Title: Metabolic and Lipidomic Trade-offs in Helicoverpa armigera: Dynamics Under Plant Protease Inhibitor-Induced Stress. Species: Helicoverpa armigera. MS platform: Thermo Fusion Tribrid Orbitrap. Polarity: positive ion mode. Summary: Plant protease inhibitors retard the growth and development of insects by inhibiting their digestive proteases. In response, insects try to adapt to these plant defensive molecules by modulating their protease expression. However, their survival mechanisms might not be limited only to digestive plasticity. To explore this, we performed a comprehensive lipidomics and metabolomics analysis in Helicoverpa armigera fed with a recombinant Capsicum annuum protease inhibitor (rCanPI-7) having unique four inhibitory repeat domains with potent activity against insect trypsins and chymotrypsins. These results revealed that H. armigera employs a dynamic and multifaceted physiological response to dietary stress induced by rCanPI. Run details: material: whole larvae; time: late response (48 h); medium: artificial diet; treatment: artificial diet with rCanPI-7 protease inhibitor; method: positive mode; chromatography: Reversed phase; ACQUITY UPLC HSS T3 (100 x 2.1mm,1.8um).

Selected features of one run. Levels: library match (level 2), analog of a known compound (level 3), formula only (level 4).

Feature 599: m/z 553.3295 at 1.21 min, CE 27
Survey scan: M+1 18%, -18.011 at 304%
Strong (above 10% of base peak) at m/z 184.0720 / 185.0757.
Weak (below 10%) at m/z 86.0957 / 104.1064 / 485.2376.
Unassigned.

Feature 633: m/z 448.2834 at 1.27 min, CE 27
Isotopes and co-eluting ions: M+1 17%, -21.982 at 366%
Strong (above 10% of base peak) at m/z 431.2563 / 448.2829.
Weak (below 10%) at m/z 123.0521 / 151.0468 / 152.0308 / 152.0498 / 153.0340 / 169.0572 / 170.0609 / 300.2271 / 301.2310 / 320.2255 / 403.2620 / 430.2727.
No confident match or formula.

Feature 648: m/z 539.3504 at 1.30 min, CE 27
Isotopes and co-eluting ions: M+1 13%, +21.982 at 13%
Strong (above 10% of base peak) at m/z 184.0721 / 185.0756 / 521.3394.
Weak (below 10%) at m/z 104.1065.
Unknown.

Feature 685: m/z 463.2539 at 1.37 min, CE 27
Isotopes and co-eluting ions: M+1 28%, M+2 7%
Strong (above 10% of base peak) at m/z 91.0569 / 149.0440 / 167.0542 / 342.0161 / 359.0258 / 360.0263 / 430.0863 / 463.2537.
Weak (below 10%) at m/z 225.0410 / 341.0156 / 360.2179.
Unknown.

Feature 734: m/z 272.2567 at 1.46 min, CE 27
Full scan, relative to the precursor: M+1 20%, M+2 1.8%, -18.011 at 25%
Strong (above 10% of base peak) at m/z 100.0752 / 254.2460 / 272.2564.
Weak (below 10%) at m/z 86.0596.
No annotation.

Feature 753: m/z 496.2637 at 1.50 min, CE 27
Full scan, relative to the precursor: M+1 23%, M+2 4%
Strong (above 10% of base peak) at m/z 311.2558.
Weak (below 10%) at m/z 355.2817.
Unknown.

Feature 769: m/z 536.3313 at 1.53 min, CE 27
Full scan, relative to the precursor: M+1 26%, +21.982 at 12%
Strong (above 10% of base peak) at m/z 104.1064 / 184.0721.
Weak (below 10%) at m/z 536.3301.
No confident match or formula.

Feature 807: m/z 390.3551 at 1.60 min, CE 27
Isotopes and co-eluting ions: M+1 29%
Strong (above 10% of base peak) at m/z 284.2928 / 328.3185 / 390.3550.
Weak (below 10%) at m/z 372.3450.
Unknown.

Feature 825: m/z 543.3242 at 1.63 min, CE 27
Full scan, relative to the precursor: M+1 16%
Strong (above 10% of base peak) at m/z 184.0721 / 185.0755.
No confident match or formula.

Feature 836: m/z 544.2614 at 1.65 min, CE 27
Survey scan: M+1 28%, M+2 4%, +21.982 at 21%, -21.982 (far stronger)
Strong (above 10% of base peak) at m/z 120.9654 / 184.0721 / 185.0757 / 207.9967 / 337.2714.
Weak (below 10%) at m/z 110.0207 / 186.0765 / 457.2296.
No annotation.

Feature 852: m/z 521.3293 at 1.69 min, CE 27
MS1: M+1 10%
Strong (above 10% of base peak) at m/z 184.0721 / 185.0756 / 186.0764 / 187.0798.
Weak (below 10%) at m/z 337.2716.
Unassigned.

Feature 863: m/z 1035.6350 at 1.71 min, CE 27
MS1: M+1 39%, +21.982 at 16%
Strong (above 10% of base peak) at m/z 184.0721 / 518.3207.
Unknown.

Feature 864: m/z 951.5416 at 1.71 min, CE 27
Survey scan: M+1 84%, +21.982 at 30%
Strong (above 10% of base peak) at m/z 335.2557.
No annotation.

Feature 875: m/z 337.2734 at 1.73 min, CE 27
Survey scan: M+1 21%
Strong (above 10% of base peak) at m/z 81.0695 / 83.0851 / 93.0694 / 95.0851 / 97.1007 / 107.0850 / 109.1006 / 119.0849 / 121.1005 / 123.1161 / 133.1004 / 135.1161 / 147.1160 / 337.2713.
The ion is C21H37O3+.
Assigned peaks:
81.0695 C6H9+
83.0851 C6H11+
93.0694 C7H9+
95.0851 C7H11+
97.1007 C7H13+
107.0850 C8H11+
109.1006 C8H13+
119.0849 C9H11+
121.1005 C9H13+
123.1161 C9H15+
133.1004 C10H13+
135.1161 C10H15+
147.1160 C11H15+ (C10H22O3 lost)
337.2713 C21H37O3+ (precursor)

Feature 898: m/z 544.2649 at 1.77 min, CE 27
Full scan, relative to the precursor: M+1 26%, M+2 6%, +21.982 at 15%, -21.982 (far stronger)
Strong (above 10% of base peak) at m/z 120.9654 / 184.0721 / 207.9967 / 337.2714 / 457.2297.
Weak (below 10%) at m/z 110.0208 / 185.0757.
The ion is C24H44NNaO9P+. This ion alone may not settle the call.
Assigned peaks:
110.0208 C3H5NNaO2+
207.9967 C3H8NNaO6P+
337.2714 C21H37O3+
457.2297 C21H39NaO7P+ (C3H5NO2 lost)

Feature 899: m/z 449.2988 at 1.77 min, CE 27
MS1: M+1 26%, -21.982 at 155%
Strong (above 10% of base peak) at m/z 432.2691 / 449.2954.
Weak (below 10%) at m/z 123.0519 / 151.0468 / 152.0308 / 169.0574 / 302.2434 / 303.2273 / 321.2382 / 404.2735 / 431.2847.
Likely formula C23H42N2O5 ([M+Na]+, ion C23H42N2NaO5+). Likely class: Carboxylic acids and derivatives.
Assigned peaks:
123.0519 C4H8N2NaO+
151.0468 C5H8N2NaO2+
152.0308 C5H7NNaO3+
169.0574 C5H10N2NaO3+
302.2434 C18H33NNaO+ (C5H9NO4 lost)
321.2382 C18H34NaO3+ (C5H8N2O2 lost)
404.2735 C22H39NNaO4+ (CH3NO lost)
431.2847 C23H40N2NaO4+ (H2O lost)
432.2691 C23H39NNaO5+ (NH3 lost)
449.2954 C23H42N2NaO5+ (precursor)
Chance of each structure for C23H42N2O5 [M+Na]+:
0.04 CCCCCCCCCC(=O)CCCCCCCC(=O)NC(CCC(N)=O)C(=O)O (in silico)
0.03 CCCCCCCC(=O)CCCCCCCCCC(=O)NC(CCC(N)=O)C(=O)O (in silico)
0.03 CCCCCCCCC(=O)CCCCCCCCC(=O)NC(CCC(N)=O)C(=O)O (in silico)
0.90 not listed

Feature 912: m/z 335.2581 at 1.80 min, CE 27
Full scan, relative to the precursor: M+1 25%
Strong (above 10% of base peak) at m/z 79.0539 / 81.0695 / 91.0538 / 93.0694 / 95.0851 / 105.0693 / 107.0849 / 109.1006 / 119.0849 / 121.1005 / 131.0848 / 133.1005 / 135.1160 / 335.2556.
The ion is C21H35O3+. Possibly formed in the source.
Assigned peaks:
79.0539 C6H7+
81.0695 C6H9+
91.0538 C7H7+
93.0694 C7H9+
95.0851 C7H11+
105.0693 C8H9+
107.0849 C8H11+
109.1006 C8H13+
119.0849 C9H11+
121.1005 C9H13+
131.0848 C10H11+
133.1005 C10H13+
135.1160 C10H15+
335.2556 C21H35O3+ (precursor)

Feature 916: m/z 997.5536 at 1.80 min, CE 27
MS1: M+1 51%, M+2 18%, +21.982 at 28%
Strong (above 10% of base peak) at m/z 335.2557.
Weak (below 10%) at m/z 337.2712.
No annotation.

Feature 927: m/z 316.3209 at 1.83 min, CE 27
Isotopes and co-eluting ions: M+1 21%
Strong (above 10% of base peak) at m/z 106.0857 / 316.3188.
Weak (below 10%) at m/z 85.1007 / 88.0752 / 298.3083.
The ion is C19H42NO2+.
Assigned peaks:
85.1007 C6H13+
298.3083 C19H40NO+ (H2O lost)
316.3188 C19H42NO2+ (precursor)

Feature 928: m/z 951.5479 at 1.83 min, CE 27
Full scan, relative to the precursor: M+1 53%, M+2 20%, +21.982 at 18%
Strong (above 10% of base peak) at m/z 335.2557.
[2M+H]+ of LPE 18:3, C23H42NO7P. This ion alone may not settle the call.
Assigned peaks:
335.2557 C21H35O3+

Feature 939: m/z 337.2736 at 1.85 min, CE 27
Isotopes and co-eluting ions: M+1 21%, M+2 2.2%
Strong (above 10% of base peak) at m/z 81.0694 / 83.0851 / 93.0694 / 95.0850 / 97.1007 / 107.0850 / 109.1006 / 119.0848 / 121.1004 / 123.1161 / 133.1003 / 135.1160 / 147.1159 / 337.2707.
The ion is C21H37O3+.
Assigned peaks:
81.0694 C6H9+
83.0851 C6H11+
93.0694 C7H9+
95.0850 C7H11+
97.1007 C7H13+
107.0850 C8H11+
109.1006 C8H13+
119.0848 C9H11+
121.1004 C9H13+
123.1161 C9H15+
133.1003 C10H13+
135.1160 C10H15+
147.1159 C11H15+ (C10H22O3 lost)
337.2707 C21H37O3+ (precursor)

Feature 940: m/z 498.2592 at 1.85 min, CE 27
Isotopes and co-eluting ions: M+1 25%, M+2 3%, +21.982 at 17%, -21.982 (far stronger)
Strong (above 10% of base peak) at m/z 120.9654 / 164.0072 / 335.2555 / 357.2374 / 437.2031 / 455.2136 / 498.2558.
Likely formula C23H42NO7P ([M+Na]+, ion C23H42NNaO7P+). Likely class: Glycerophospholipids.
Assigned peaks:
164.0072 C2H8NNaO4P+
335.2555 C21H35O3+ (C2H7NNaO4P lost)
357.2374 C21H34NaO3+ (C2H8NO4P lost)
437.2031 C21H35NaO6P+ (C2H7NO lost)
455.2136 C21H37NaO7P+ (C2H5N lost)
498.2558 C23H42NNaO7P+ (precursor)

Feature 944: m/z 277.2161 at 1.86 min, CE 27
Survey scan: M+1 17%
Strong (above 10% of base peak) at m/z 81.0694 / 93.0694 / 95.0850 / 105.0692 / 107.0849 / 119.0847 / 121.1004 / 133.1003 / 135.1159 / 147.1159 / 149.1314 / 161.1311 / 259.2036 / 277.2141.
The ion is C18H29O2+.
Assigned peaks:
81.0694 C6H9+ (C12H20O2 lost)
93.0694 C7H9+ (C11H20O2 lost)
95.0850 C7H11+ (C11H18O2 lost)
105.0692 C8H9+ (C10H20O2 lost)
107.0849 C8H11+ (C10H18O2 lost)
119.0847 C9H11+ (C9H18O2 lost)
121.1004 C9H13+ (C9H16O2 lost)
133.1003 C10H13+ (C8H16O2 lost)
135.1159 C10H15+ (C8H14O2 lost)
147.1159 C11H15+ (C7H14O2 lost)
149.1314 C11H17+ (C7H12O2 lost)
161.1311 C12H17+ (C6H12O2 lost)
259.2036 C18H27O+ (H2O lost)
277.2141 C18H29O2+ (precursor)

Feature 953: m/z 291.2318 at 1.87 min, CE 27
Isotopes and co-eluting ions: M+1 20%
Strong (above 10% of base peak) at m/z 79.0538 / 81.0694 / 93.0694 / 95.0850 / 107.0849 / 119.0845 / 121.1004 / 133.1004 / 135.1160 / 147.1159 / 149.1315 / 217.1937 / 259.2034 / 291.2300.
The ion is C19H31O2+.
Assigned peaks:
79.0538 C6H7+
81.0694 C6H9+
93.0694 C7H9+ (C12H22O2 lost)
95.0850 C7H11+ (C12H20O2 lost)
107.0849 C8H11+ (C11H20O2 lost)
119.0845 C9H11+ (C10H20O2 lost)
121.1004 C9H13+ (C10H18O2 lost)
133.1004 C10H13+ (C9H18O2 lost)
135.1160 C10H15+ (C9H16O2 lost)
147.1159 C11H15+ (C8H16O2 lost)
149.1315 C11H17+ (C8H14O2 lost)
217.1937 C16H25+ (C3H6O2 lost)
259.2034 C18H27O+ (CH4O lost)
291.2300 C19H31O2+ (precursor)

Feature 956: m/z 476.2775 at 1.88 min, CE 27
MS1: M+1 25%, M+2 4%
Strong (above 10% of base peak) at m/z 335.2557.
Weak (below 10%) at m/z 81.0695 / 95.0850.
Fragments are those of a lysophosphatidylethanolamine. Mass fits LPE 18:3, C23H42NO7P, as [M+H]+.
Assigned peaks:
81.0695 C6H9+
95.0850 C7H11+
335.2557 C21H35O3+ (C2H8NO4P lost)

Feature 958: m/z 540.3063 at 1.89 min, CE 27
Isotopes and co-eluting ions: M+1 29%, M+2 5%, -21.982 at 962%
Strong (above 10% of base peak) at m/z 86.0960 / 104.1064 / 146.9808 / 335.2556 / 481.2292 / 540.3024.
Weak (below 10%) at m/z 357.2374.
The ion is C26H48NNaO7P+. Likely class: Glycerophospholipids.
Assigned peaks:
86.0960 C5H12N+
104.1064 C5H14NO+
146.9808 C2H5NaO4P+
335.2556 C21H35O3+
481.2292 C23H39NaO7P+ (C3H9N lost)
540.3024 C26H48NNaO7P+ (precursor)

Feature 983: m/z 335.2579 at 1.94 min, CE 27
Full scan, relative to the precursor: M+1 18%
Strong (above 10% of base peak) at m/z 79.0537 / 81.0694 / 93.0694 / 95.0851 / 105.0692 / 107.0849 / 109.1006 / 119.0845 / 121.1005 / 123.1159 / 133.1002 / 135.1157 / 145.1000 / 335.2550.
The ion is C21H35O3+. May be an in-source fragment of 956.
Assigned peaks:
79.0537 C6H7+
81.0694 C6H9+
93.0694 C7H9+
95.0851 C7H11+
105.0692 C8H9+
107.0849 C8H11+
109.1006 C8H13+
119.0845 C9H11+
121.1005 C9H13+
123.1159 C9H15+
133.1002 C10H13+
135.1157 C10H15+
145.1000 C11H13+ (C10H22O3 lost)
335.2550 C21H35O3+ (precursor)

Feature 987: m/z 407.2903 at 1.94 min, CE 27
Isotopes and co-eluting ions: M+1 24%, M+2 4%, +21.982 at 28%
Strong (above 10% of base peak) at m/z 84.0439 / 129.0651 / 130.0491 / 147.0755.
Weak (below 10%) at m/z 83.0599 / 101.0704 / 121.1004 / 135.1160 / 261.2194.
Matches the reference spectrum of FA 18:3 amide of glutamine: C23H38N2O4, ion [M+H]+. Belongs to N-acyl amide.
Assigned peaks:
83.0599 C4H7N2+
84.0439 C4H6NO+
101.0704 C4H9N2O+
121.1004 C9H13+
129.0651 C5H9N2O2+
130.0491 C5H8NO3+
135.1160 C10H15+
147.0755 C5H11N2O3+
261.2194 C18H29O+ (C5H10N2O3 lost)

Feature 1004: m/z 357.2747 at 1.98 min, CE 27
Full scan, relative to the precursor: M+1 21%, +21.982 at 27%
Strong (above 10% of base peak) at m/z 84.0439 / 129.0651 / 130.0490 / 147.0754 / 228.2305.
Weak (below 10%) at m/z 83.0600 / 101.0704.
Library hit: Gln-C14:0; C19H36N2O4; [M+H]+; CCCCCCCCCCCCCC(=O)NC(CCC(N)=O)C(=O)O. The spectrum does not place double bonds or branches.
Assigned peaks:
83.0600 C4H7N2+
84.0439 C4H6NO+
101.0704 C4H9N2O+
129.0651 C5H9N2O2+
130.0490 C5H8NO3+
147.0754 C5H11N2O3+
228.2305 C14H30NO+ (C5H7NO3 lost)

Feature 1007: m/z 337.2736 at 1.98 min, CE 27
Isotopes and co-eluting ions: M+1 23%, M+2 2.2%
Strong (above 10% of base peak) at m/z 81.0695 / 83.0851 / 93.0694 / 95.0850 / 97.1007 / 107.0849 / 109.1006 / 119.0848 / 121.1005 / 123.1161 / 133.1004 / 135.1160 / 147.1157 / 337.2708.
The ion is C21H37O3+.
Assigned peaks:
81.0695 C6H9+
83.0851 C6H11+
93.0694 C7H9+
95.0850 C7H11+
97.1007 C7H13+
107.0849 C8H11+
109.1006 C8H13+
119.0848 C9H11+
121.1005 C9H13+
123.1161 C9H15+
133.1004 C10H13+
135.1160 C10H15+
147.1157 C11H15+ (C10H22O3 lost)
337.2708 C21H37O3+ (precursor)

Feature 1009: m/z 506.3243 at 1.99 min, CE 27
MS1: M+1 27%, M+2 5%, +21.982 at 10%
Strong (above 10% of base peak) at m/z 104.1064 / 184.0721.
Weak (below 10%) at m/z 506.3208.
Level 3: LPC 17:2 | C25H48NO7P | [M+H]+.
Assigned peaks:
104.1064 C5H14NO+
184.0721 C5H15NO4P+
506.3208 C25H49NO7P+ (precursor)

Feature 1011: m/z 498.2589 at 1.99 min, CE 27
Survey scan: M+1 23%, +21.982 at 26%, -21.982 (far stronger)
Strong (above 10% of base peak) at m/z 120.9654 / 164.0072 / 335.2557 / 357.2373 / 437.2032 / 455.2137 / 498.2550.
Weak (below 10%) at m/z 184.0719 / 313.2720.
Likely formula C23H42NO7P ([M+Na]+, ion C23H42NNaO7P+). Likely class: Glycerophospholipids.
Assigned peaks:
164.0072 C2H8NNaO4P+
313.2720 C19H37O3+ (C4H5NNaO4P lost)
335.2557 C21H35O3+ (C2H7NNaO4P lost)
357.2373 C21H34NaO3+ (C2H8NO4P lost)
437.2032 C21H35NaO6P+ (C2H7NO lost)
455.2137 C21H37NaO7P+ (C2H5N lost)
498.2550 C23H42NNaO7P+ (precursor)

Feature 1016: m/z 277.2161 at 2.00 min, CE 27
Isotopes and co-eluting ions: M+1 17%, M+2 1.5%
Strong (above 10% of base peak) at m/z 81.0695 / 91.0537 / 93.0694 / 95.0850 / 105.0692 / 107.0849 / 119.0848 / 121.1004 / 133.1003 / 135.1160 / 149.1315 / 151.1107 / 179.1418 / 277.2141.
The ion is C18H29O2+.
Assigned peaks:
81.0695 C6H9+ (C12H20O2 lost)
91.0537 C7H7+ (C11H22O2 lost)
93.0694 C7H9+ (C11H20O2 lost)
95.0850 C7H11+ (C11H18O2 lost)
105.0692 C8H9+ (C10H20O2 lost)
107.0849 C8H11+ (C10H18O2 lost)
119.0848 C9H11+ (C9H18O2 lost)
121.1004 C9H13+ (C9H16O2 lost)
133.1003 C10H13+ (C8H16O2 lost)
135.1160 C10H15+ (C8H14O2 lost)
149.1315 C11H17+ (C7H12O2 lost)
151.1107 C10H15O+ (C8H14O lost)
179.1418 C12H19O+ (C6H10O lost)
277.2141 C18H29O2+ (precursor)
